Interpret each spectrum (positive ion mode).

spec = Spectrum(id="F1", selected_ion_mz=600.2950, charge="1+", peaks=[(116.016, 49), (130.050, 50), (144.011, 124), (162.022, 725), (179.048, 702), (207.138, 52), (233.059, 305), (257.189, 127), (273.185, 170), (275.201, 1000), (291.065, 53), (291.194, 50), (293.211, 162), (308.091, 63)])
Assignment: The ion is C28H46N3O9S+. Likely class: Carboxylic acids and derivatives. RT = 11.1 min.
Annotated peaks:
- m/z 293.211 C18H29O3+
- m/z 291.194 C18H27O3+
- m/z 291.065 C18H11O4+
- m/z 275.201 C18H27O2+
- m/z 257.189 C18H25O+
- m/z 207.138 C13H19O2+
- m/z 162.022 C5H8NO3S+
- m/z 144.011 C5H6NO2S+
- m/z 130.050 C5H8NO3+
- m/z 116.016 C4H6NOS+

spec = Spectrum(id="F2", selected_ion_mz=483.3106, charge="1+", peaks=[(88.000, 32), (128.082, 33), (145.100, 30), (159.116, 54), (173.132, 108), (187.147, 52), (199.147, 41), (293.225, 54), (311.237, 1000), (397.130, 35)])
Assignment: The ion is C30H43O5+. RT = 14.1 min.
Annotated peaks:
- m/z 311.237 C22H31O+
- m/z 293.225 C22H29+
- m/z 199.147 C15H19+
- m/z 187.147 C14H19+
- m/z 173.132 C13H17+
- m/z 159.116 C12H15+

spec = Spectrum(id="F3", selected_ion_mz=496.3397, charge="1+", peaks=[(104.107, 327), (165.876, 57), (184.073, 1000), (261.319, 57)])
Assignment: The ion is C24H51NO7P+. Likely class: Glycerophospholipids. RT = 17.2 min.
Annotated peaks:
- m/z 184.073 C5H15NO4P+
- m/z 104.107 C5H14NO+

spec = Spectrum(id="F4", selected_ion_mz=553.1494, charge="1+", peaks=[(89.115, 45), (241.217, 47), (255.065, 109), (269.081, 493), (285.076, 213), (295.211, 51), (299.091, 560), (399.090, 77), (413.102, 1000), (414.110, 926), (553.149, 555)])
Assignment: Ion C23H27FN4O9P+; neutral C23H26FN4O9P, RDBE 13; structure open. RT = 13.2 min.
Annotated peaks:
- m/z 553.149 C23H27FN4O9P+ precursor
- m/z 399.090 C20H17FN2O4P+

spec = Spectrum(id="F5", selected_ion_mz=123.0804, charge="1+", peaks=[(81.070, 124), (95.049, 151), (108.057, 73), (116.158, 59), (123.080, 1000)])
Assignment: C8H11O+; most likely C8H10O as [M+H]+. No structure assigned. RT = 12.8 min.
Annotated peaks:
- m/z 123.080 C8H11O+ precursor
- m/z 108.057 C7H8O+•
- m/z 95.049 C6H7O+
- m/z 81.070 C6H9+
Candidates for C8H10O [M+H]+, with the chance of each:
- 39% 2-Ethylphenol, CCc1ccccc1O
- 7% 4-Ethylphenol, CCc1ccc(O)cc1
- 5% 5-methylcyclohepta-1,4,6-trien-1-ol, CC1=CCC=C(O)C=C1
- 49% not listed

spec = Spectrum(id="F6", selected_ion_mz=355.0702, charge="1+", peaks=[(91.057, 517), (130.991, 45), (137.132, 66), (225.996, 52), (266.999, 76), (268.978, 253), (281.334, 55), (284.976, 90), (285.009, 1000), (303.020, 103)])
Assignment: No confident match or formula. RT = 16.2 min

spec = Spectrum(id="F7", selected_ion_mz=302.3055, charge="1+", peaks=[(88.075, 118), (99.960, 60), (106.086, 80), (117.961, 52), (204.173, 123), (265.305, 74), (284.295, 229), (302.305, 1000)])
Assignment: The ion is C18H40NO2+. RT = 13.3 min.
Annotated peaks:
- m/z 302.305 C18H40NO2+ precursor
- m/z 284.295 C18H38NO+

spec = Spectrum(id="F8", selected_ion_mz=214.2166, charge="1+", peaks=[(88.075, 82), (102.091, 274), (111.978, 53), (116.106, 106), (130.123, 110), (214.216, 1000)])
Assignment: C13H28NO+; most likely C13H27NO as [M+H]+. No structure assigned. Likely class: Fatty Acyls. RT = 15.8 min.
Annotated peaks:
- m/z 214.216 C13H28NO+ precursor
- m/z 130.123 C7H16NO+
- m/z 116.106 C6H14NO+
- m/z 102.091 C5H12NO+
- m/z 88.075 C4H10NO+
Candidates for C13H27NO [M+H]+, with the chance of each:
- 13% N-methyldodecanamide, CCCCCCCCCCCC(=O)NC
- 6% Tridecanamide, CCCCCCCCCCCCC(N)=O
- 81% not listed

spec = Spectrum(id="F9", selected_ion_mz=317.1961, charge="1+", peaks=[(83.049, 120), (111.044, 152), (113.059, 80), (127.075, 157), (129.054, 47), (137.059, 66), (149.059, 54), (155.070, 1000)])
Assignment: Best ion formula, uncertain: C16H29O6+. RT = 15.9 min.
Annotated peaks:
- m/z 155.070 C8H11O3+
- m/z 149.059 C9H9O2+
- m/z 137.059 C8H9O2+
- m/z 129.054 C6H9O3+
- m/z 127.075 C7H11O2+
- m/z 113.059 C6H9O2+
- m/z 111.044 C6H7O2+
- m/z 83.049 C5H7O+
Candidates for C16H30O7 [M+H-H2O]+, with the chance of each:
- 18% 6-[2-[2-(2-butoxyethoxy)ethoxy]ethoxy]-6-oxohexanoic acid, CCCCOCCOCCOCCOC(=O)CCCCC(=O)O
- 6% CCCCOCCOCCOC(=O)CCCCC(=O)OCCO (in silico)
- 76% not listed

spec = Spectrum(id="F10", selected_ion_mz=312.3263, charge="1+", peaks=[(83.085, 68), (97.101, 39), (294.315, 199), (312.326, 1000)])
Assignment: The ion is C20H42NO+. RT = 14.5 min.
Annotated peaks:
- m/z 312.326 C20H42NO+ precursor
- m/z 294.315 C20H40N+
- m/z 97.101 C7H13+
- m/z 83.085 C6H11+
Candidates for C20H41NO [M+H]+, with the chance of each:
- 11% 2-[[(Z)-octadec-9-enyl]amino]ethanol, CCCCCCCCC=CCCCCCCCCNCCO
- 89% not listed

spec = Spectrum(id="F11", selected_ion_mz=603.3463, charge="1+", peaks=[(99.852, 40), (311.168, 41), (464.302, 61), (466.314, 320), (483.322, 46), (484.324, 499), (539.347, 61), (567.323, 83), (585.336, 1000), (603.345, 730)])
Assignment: Unknown. RT = 14.6 min

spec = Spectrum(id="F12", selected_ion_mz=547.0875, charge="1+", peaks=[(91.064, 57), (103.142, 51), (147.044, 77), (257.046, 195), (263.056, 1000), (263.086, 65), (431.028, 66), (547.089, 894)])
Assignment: No annotation. RT = 12.7 min

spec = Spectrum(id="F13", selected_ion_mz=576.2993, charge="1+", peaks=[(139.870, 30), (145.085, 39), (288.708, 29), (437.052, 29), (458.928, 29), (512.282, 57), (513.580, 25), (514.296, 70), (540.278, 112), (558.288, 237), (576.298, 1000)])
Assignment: Level 4: C31H47NO5P2 | [M+H]+. RT = 11.3 min.
Annotated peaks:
- m/z 576.298 C31H48NO5P2+ precursor
- m/z 558.288 C31H46NO4P2+
- m/z 540.278 C31H44NO3P2+

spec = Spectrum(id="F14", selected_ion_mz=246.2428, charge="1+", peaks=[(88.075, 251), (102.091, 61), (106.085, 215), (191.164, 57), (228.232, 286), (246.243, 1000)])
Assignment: The ion is C14H32NO2+. Likely class: Fatty Acyls. RT = 11.3 min.
Annotated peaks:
- m/z 246.243 C14H32NO2+ precursor
- m/z 228.232 C14H30NO+

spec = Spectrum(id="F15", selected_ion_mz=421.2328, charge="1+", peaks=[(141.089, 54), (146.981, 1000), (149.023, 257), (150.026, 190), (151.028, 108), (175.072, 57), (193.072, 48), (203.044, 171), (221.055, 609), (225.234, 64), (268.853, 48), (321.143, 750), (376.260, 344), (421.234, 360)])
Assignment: Tri(butoxyethyl)phosphate, C18H39O7P, [M+Na]+, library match (level 2). SMILES CCCCOCCOP(=O)(OCCOCCCC)OCCOCCCC. Belongs to Organic phosphoric acids and derivatives. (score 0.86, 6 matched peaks). RT = 16.1 min.
Annotated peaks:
- m/z 421.234 C18H39NaO7P+ precursor
- m/z 321.143 C12H27NaO6P+
- m/z 221.055 C6H15NaO5P+
- m/z 203.044 C6H13NaO4P+
- m/z 146.981 C2H5NaO4P+
- m/z 141.089 C6H14NaO2+

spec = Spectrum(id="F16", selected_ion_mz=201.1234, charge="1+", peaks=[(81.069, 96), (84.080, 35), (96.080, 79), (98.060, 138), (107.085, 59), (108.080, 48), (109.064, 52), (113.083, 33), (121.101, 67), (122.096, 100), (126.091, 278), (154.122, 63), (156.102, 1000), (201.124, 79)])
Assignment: The ion is C9H17N2O3+. RT = 12.3 min.
Annotated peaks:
- m/z 201.124 C9H17N2O3+ precursor
- m/z 156.102 C8H14NO2+
- m/z 126.091 C7H12NO+
- m/z 122.096 C8H12N+
- m/z 109.064 C7H9O+
- m/z 108.080 C7H10N+
- m/z 107.085 C8H11+
- m/z 98.060 C5H8NO+
- m/z 96.080 C6H10N+
- m/z 81.069 C6H9+

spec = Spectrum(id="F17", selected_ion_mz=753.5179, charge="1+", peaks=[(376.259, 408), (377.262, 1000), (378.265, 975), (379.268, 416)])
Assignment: Not annotated. RT = 14.3 min

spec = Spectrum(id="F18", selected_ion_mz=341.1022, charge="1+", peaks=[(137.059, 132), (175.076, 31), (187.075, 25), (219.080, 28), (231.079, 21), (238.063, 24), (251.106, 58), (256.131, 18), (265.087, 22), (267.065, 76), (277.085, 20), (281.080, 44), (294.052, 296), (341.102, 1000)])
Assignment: C19H17O6+; most likely C19H16O6 as [M+H]+. No structure assigned. RT = 11.6 min.
Annotated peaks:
- m/z 341.102 C19H17O6+ precursor
- m/z 294.052 C17H10O5+•
- m/z 281.080 C17H13O4+
- m/z 277.085 C18H13O3+
- m/z 267.065 C16H11O4+
- m/z 251.106 C17H15O2+
- m/z 231.079 C17H11O+
- m/z 219.080 C16H11O+
- m/z 187.075 C12H11O2+
- m/z 137.059 C8H9O2+

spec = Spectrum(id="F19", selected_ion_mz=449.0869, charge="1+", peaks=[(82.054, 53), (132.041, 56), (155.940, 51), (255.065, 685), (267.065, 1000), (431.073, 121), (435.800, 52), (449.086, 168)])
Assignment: Level 4: C24H16O9 | [M+H]+. RT = 12.1 min.
Annotated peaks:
- m/z 449.086 C24H17O9+ precursor
- m/z 267.065 C16H11O4+
- m/z 255.065 C15H11O4+

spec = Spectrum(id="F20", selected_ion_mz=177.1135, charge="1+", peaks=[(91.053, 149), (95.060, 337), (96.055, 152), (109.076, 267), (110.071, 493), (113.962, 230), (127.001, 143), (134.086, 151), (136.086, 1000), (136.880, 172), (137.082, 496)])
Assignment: The ion is C9H13N4+. RT = 15.8 min.
Annotated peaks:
- m/z 137.082 C6H9N4+
- m/z 136.086 C7H10N3+
- m/z 110.071 C5H8N3+
- m/z 109.076 C6H9N2+
- m/z 96.055 C4H6N3+
- m/z 95.060 C5H7N2+
- m/z 91.053 C7H7+

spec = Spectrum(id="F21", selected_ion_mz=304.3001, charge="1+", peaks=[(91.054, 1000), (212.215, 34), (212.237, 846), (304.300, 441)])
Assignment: The ion is C21H38N+. Likely class: Benzene and substituted derivatives. RT = 14.0 min.
Annotated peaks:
- m/z 304.300 C21H38N+ precursor
- m/z 212.237 C14H30N+
- m/z 91.054 C7H7+

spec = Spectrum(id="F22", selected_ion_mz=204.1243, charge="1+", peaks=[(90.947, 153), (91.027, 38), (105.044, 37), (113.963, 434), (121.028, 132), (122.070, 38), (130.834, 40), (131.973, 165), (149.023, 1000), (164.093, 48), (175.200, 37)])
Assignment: Unknown. RT = 16.1 min

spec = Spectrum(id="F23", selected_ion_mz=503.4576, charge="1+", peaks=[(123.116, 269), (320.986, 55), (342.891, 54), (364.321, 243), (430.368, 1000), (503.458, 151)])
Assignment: Unknown. RT = 15.8 min

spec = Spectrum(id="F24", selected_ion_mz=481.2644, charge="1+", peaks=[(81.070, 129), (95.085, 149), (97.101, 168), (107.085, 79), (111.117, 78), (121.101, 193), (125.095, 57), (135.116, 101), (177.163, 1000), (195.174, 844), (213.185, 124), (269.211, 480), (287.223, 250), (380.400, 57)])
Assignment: C22H41O11+; most likely C22H40O11 as [M+H]+. No structure assigned. Likely class: Fatty Acyls. RT = 11.1 min.
Annotated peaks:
- m/z 269.211 C16H29O3+
- m/z 213.185 C13H25O2+
- m/z 195.174 C13H23O+
- m/z 177.163 C13H21+
- m/z 135.116 C10H15+
- m/z 125.095 C8H13O+
- m/z 121.101 C9H13+
- m/z 111.117 C8H15+
- m/z 107.085 C8H11+
- m/z 97.101 C7H13+
- m/z 95.085 C7H11+
- m/z 81.070 C6H9+

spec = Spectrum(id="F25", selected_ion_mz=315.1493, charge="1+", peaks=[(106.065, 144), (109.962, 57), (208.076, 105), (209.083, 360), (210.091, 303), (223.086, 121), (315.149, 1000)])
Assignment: C21H19N2O+; most likely C21H18N2O as [M+H]+. No structure assigned. RT = 14.4 min.
Annotated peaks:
- m/z 315.149 C21H19N2O+ precursor
- m/z 223.086 C14H11N2O+
- m/z 210.091 C14H12NO+
- m/z 209.083 C14H11NO+•
- m/z 106.065 C7H8N+

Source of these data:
Mass spectrometer: Orbitrap Fusion
Method: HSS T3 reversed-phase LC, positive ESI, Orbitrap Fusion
Run type: pooled QC
Data set: Sorghum Root Metabolomics
Tags: Sorghum, root, plant
